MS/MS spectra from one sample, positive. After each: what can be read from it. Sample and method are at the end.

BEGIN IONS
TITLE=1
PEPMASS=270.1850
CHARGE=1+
57.0339 47 C3H5O+
57.9810 3
172.1116 5 C12H14N+ (C6H10O lost)
212.1432 6 C15H18N+ (C3H6O lost)
214.1589 100 C15H20N+ (C3H4O lost)
215.1622 7
270.1848 25 C18H24NO+ (precursor)
END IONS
C18H24NO+; most likely C18H23NO as [M+H]+. No structure assigned. (p = 0.96). RT = 415 s

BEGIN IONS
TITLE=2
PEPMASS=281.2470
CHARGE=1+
55.0547 20 C4H7+
57.0703 8 C4H9+
67.0546 32 C5H7+
69.0702 37 C5H9+
71.0493 8 C4H7O+
71.0858 5 C5H11+
79.0544 7 C6H7+
81.0700 72 C6H9+
83.0857 56 C6H11+ (C12H22O2 lost)
85.0650 5 C5H9O+ (C13H24O lost)
93.0695 4 C7H9+ (C11H24O2 lost)
95.0855 100 C7H11+ (C11H22O2 lost)
97.1012 43 C7H13+ (C11H20O2 lost)
107.0854 17 C8H11+ (C10H22O2 lost)
109.1013 58 C8H13+ (C10H20O2 lost)
111.1168 7 C8H15+ (C10H18O2 lost)
121.1010 12 C9H13+ (C9H20O2 lost)
123.1168 17 C9H15+ (C9H18O2 lost)
125.1323 4 C9H17+ (C9H16O2 lost)
135.1163 8 C10H15+ (C8H18O2 lost)
137.1322 5 C10H17+ (C8H16O2 lost)
149.1328 24 C11H17+ (C7H16O2 lost)
163.1481 7 C12H19+ (C6H14O2 lost)
175.1478 7
235.2412 4 C17H31+ (CH2O2 lost)
245.2267 5 C18H29+ (2 H2O lost)
263.2370 14 C18H31O+ (H2O lost)
281.2464 22 C18H33O2+ (precursor)
END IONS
Ion formula C18H33O2+; adduct and structure open. (p = 1.00). RT = 418 s

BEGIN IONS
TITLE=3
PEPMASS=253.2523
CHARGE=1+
55.0548 21 C4H7+ (C13H26O lost)
57.0340 39 C3H5O+ (C14H28 lost)
57.0703 100 C4H9+ (C13H24O lost)
67.0546 39 C5H7+ (C12H26O lost)
69.0701 54 C5H9+ (C12H24O lost)
71.0494 66 C4H7O+ (C13H26 lost)
71.0858 56 C5H11+ (C12H22O lost)
81.0700 77 C6H9+ (C11H24O lost)
83.0856 50 C6H11+ (C11H22O lost)
85.0649 73 C5H9O+ (C12H24 lost)
85.1014 3
95.0855 83 C7H11+ (C10H22O lost)
97.1011 44 C7H13+ (C10H20O lost)
99.0805 34 C6H11O+ (C11H22 lost)
109.1012 64 C8H13+ (C9H20O lost)
111.1168 22 C8H15+ (C9H18O lost)
113.0960 14 C7H13O+ (C10H20 lost)
123.1168 34 C9H15+ (C8H18O lost)
127.1118 5 C8H15O+ (C9H18 lost)
137.1326 19 C10H17+ (C7H16O lost)
151.1476 6 C11H19+ (C6H14O lost)
153.9716 3
165.1636 7 C12H21+ (C5H12O lost)
220.8838 7
225.8885 4
230.8923 4
235.2415 23 C17H31+ (H2O lost)
253.2524 35 C17H33O+ (precursor)
END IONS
Ion formula C17H33O+; adduct and structure open. (p = 1.00). RT = 424 s

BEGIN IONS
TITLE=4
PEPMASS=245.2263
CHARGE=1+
57.0704 5 C4H9+ (C14H20 lost)
67.0546 6 C5H7+ (C13H22 lost)
69.0701 3 C5H9+ (C13H20 lost)
79.0545 4 C6H7+ (C12H22 lost)
81.0699 14 C6H9+ (C12H20 lost)
91.0543 6 C7H7+ (C11H22 lost)
93.0699 7 C7H9+ (C11H20 lost)
95.0856 13 C7H11+ (C11H18 lost)
97.9785 3
99.0432 3
105.0701 5 C8H9+ (C10H20 lost)
107.0856 5 C8H11+ (C10H18 lost)
109.1008 6 C8H13+ (C10H16 lost)
119.0854 14 C9H11+ (C9H18 lost)
121.1012 21 C9H13+ (C9H16 lost)
133.1015 24 C10H13+ (C8H16 lost)
135.1169 4 C10H15+ (C8H14 lost)
137.1324 3 C10H17+ (C8H12 lost)
147.1166 22 C11H15+ (C7H14 lost)
149.1329 6 C11H17+ (C7H12 lost)
161.1326 24 C12H17+ (C6H12 lost)
163.1478 11 C12H19+ (C6H10 lost)
175.1480 25 C13H19+ (C5H10 lost)
180.8883 3
189.1634 5 C14H21+ (C4H8 lost)
203.9044 6
225.8865 3
245.2264 100 C18H29+ (precursor)
END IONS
Ion formula C18H29+; adduct and structure open. (p = 1.00). RT = 426 s

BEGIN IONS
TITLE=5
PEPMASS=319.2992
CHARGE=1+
55.0546 4 C4H7+
57.0703 6 C4H9+
67.0546 54 C5H7+
69.0702 22 C5H9+
71.0857 4
79.0542 4
81.0701 93 C6H9+
83.0855 18 C6H11+
93.0700 14 C7H9+
95.0855 100 C7H11+
97.1012 14 C7H13+
107.0856 12 C8H11+
109.1011 59 C8H13+
121.1013 19 C9H13+ (C13H26O lost)
123.1167 32 C9H15+ (C13H24O lost)
133.1009 6 C10H13+ (C12H26O lost)
135.1165 17 C10H15+ (C12H24O lost)
137.1323 14 C10H17+ (C12H22O lost)
149.1325 5 C11H17+ (C11H22O lost)
151.1483 6 C11H19+ (C11H20O lost)
161.1320 4 C12H17+ (C10H22O lost)
175.1477 4
198.8543 4
244.8594 15
254.8440 16
272.8544 38
301.2884 19 C22H37+ (H2O lost)
319.2993 97 C22H39O+ (precursor)
END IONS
Ion formula C22H39O+; adduct and structure open. Likely class: Fatty Acyls. (p = 1.00). RT = 437 s

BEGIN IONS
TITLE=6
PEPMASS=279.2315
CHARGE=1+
67.0546 82 C5H7+
69.0701 10 C5H9+
79.0545 5 C6H7+
81.0701 99 C6H9+ (C12H22O2 lost)
83.0855 5 C6H11+ (C12H20O2 lost)
93.0697 10 C7H9+ (C11H22O2 lost)
95.0856 100 C7H11+ (C11H20O2 lost)
96.0892 7
97.1009 5 C7H13+ (C11H18O2 lost)
107.0854 6 C8H11+ (C10H20O2 lost)
109.1012 88 C8H13+ (C10H18O2 lost)
123.1168 46 C9H15+ (C9H16O2 lost)
135.1182 4
137.1323 20 C10H17+ (C8H14O2 lost)
149.0231 6
279.2318 54 C18H31O2+ (precursor)
END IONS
Ion formula C18H31O2+; adduct and structure open. (p = 1.00). RT = 450 s

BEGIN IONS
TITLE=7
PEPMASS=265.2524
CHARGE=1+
55.0547 36 C4H7+
57.0703 21 C4H9+
67.0545 22 C5H7+ (C13H26O lost)
69.0703 65 C5H9+ (C13H24O lost)
71.0859 7 C5H11+ (C13H22O lost)
81.0701 51 C6H9+ (C12H24O lost)
83.0857 68 C6H11+ (C12H22O lost)
85.1017 5 C6H13+ (C12H20O lost)
93.0699 18 C7H9+ (C11H24O lost)
95.0856 58 C7H11+ (C11H22O lost)
97.0651 7 C6H9O+ (C12H24 lost)
97.1013 67 C7H13+ (C11H20O lost)
99.0805 6 C6H11O+ (C12H22 lost)
107.0860 6 C8H11+ (C10H22O lost)
109.1014 30 C8H13+ (C10H20O lost)
111.0803 8 C7H11O+ (C11H22 lost)
111.1167 29 C8H15+ (C10H18O lost)
121.1016 31 C9H13+ (C9H20O lost)
123.1168 19 C9H15+ (C9H18O lost)
135.1165 38 C10H15+ (C8H18O lost)
143.0226 4
149.1325 25 C11H17+ (C7H16O lost)
163.1480 18 C12H19+ (C6H14O lost)
208.8836 5
219.8763 16
242.8927 6
247.2433 42
265.2524 100 C18H33O+ (precursor)
END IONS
[M+H-H2O]+ of FA 18:1, C18H34O2; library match, given at the level the spectrum supports. RT = 468 s

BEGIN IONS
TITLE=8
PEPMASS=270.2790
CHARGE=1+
57.0704 15 C4H9+
71.0859 19 C5H11+ (C12H25NO lost)
83.0475 1
102.0915 2 C5H12NO+ (C12H24 lost)
158.1542 24 C9H20NO+ (C8H16 lost)
159.1573 1
247.8903 1
270.2791 100 C17H36NO+ (precursor)
END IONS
C17H36NO+; most likely C17H35NO as [M+H]+. No structure assigned. (p = 0.97). RT = 473 s.
Possible structures for C17H35NO [M+H]+ (probability): N,N-bis(2-ethylhexyl)formamide, CCCCC(CC)CN(C=O)CC(CC)CCCC 28% | N,N-dioctylformamide, CCCCCCCCN(C=O)CCCCCCCC 6% | N-octylnonanamide, CCCCCCCCNC(=O)CCCCCCCC 4% | not listed 62%

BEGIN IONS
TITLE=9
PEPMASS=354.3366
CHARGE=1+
55.0547 26 C4H7+
57.0704 46 C4H9+
67.0545 28 C5H7+
69.0702 78 C5H9+
71.0858 47 C5H11+
81.0701 62 C6H9+
83.0857 90 C6H11+
85.1013 21 C6H13+
95.0855 71 C7H11+
97.1012 100 C7H13+
107.0854 14 C8H11+
109.1012 37 C8H13+
111.0806 10 C7H11O+
111.1169 51 C8H15+
116.0708 9 C5H10NO2+
121.1013 26 C9H13+
123.1168 26 C9H15+
125.1326 22 C9H17+
133.1012 14
135.1168 13 C10H15+
137.1323 10 C10H17+
147.1168 14
149.1324 14 C11H17+
175.1481 13
301.2891 13
308.8999 10
319.2993 33 C22H39O+ (H2O + NH3 lost)
354.3369 22 C22H44NO2+ (precursor)
END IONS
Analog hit: FA 22:1 amide | [M+H]+ | delta +15.9949 | +O. 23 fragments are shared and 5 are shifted. That gives C22H43NO2 ([M+H]+). Suggests an extra oxygen (hydroxylated or oxidized form). Treat the relationship as a lead only. RT = 475 s

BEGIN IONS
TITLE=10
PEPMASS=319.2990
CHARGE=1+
57.0703 7 C4H9+
67.0545 40 C5H7+
81.0700 73 C6H9+
83.0856 9 C6H11+
95.0064 6
95.0855 95 C7H11+
107.1357 7
109.1011 57 C8H13+
119.0860 7 C9H11+
121.1012 12 C9H13+ (C13H26O lost)
123.1168 13 C9H15+ (C13H24O lost)
133.1011 7 C10H13+ (C12H26O lost)
135.1156 7
151.1485 10 C11H19+ (C11H20O lost)
173.8418 8
244.8597 15
254.8430 39
272.8546 36
301.2886 11 C22H37+ (H2O lost)
319.2996 100 C22H39O+ (precursor)
END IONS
Ion formula C22H39O+; adduct and structure open. (p = 0.99). RT = 477 s

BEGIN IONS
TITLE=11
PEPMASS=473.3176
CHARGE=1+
57.0704 7 C4H9+
249.0676 35 C13H14O3P+
305.1297 52 C17H22O3P+ (C12H24 lost)
306.1330 4
361.1927 100 C21H30O3P+ (C8H16 lost)
362.1959 11
417.2550 24 C25H38O3P+ (C4H8 lost)
473.3192 2 C29H46O3P+ (precursor)
END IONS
C29H46O3P+; most likely C29H45O3P as [M+H]+. No structure assigned. (p = 0.94). RT = 546 s.
Possible structures for C29H45O3P [M+H]+ (probability): CC(C)(C)c1ccc(OP(C)(=O)Oc2ccc(C(C)(C)C)cc2C(C)(C)C)c(C(C)(C)C)c1 25% | bis(2,4-ditert-butylphenyl) methyl phosphite, COP(Oc1ccc(C(C)(C)C)cc1C(C)(C)C)Oc1ccc(C(C)(C)C)cc1C(C)(C)C 14% | Cc1cc(C(C)(C)C)c(OP(O)Oc2ccc(C(C)(C)C)cc2C(C)(C)C)c(C(C)(C)C)c1 11% | not listed 50%

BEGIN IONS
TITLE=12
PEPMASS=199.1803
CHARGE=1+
69.0700 5 C5H9+ (C6H14N2O lost)
74.0967 100 C4H12N+ (C7H11NO lost)
80.9480 23
82.9451 9
83.0856 8 C6H11+ (C5H12N2O lost)
91.0542 23 C7H7+ (C4H16N2O lost)
100.0757 29 C5H10NO+ (C6H13N lost)
102.0835 5
115.9641 7
117.9595 32
122.0889 5
135.9702 8
158.1539 22 C9H20NO+ (C2H3N lost)
199.1798 29 C11H23N2O+ (precursor)
END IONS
C11H23N2O+; most likely C11H22N2O as [M+H]+. No structure assigned. (p = 0.94). RT = 550 s.
Possible structures for C11H22N2O [M+H]+ (probability): 3-cyclohexyl-1,1-diethylurea, CCN(CC)C(=O)NC1CCCCC1 38% | not listed 62%

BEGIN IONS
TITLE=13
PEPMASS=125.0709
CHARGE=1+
61.9549 2
69.0702 4 C5H9+ (CN2O lost)
79.0544 14
83.0604 19 C4H7N2+ (C2H2O lost)
84.0445 37 C4H6NO+ (C2H3N lost)
84.0555 16
84.0809 10
106.0652 16
107.0604 5 C6H7N2+ (H2O lost)
116.9707 2
125.0708 100 C6H9N2O+ (precursor)
END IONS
Ion formula C6H9N2O+; adduct and structure open. (p = 1.00). RT = 563 s

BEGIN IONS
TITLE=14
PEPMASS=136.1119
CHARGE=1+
109.0764 2
121.0887 5 C8H11N+•
136.1120 100 C9H14N+ (precursor)
END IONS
Ion formula C9H14N+; adduct and structure open. (p = 1.00). RT = 563 s

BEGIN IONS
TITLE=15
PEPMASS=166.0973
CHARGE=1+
84.0443 2
115.9643 4
121.0765 4
124.0869 100 C6H10N3+ (C2H2O lost)
125.0708 10 C6H9N2O+ (C2H3N lost)
125.0820 5
125.0905 3
125.9639 3
142.9668 12
148.0869 3
149.0710 13 C8H9N2O+ (NH3 lost)
166.0973 34 C8H12N3O+ (precursor)
END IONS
C8H12N3O+; most likely C8H11N3O as [M+H]+. No structure assigned. (p = 0.87). RT = 704 s.
Possible structures for C8H11N3O [M+H]+ (probability): N-(2,5-dimethylpyrimidin-4-yl)acetamide, CC(=O)Nc1nc(C)ncc1C (in silico) 8% | N-(4,6-dimethylpyrimidin-2-yl)acetamide, CC(=O)Nc1nc(C)cc(C)n1 4% | not listed 88%

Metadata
Source: Rattus norvegicus
MS platform: Q Exactive
Preparation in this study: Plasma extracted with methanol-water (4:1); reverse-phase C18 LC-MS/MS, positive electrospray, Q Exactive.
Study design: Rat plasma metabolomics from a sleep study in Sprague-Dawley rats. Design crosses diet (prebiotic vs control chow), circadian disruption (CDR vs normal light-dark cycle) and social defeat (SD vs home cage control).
Sample: extract: methanol-water (4:1); treatment: control diet; latitude and longitude as deposited: 40.10 N, 102.50 W; strain: Sprague-Dawley; method: C18 reverse phase, positive mode, Q Exactive; material: blood plasma; light cycle: normal light-dark; time: day 60
Study: ONR Primary - Rat - plasma
Repository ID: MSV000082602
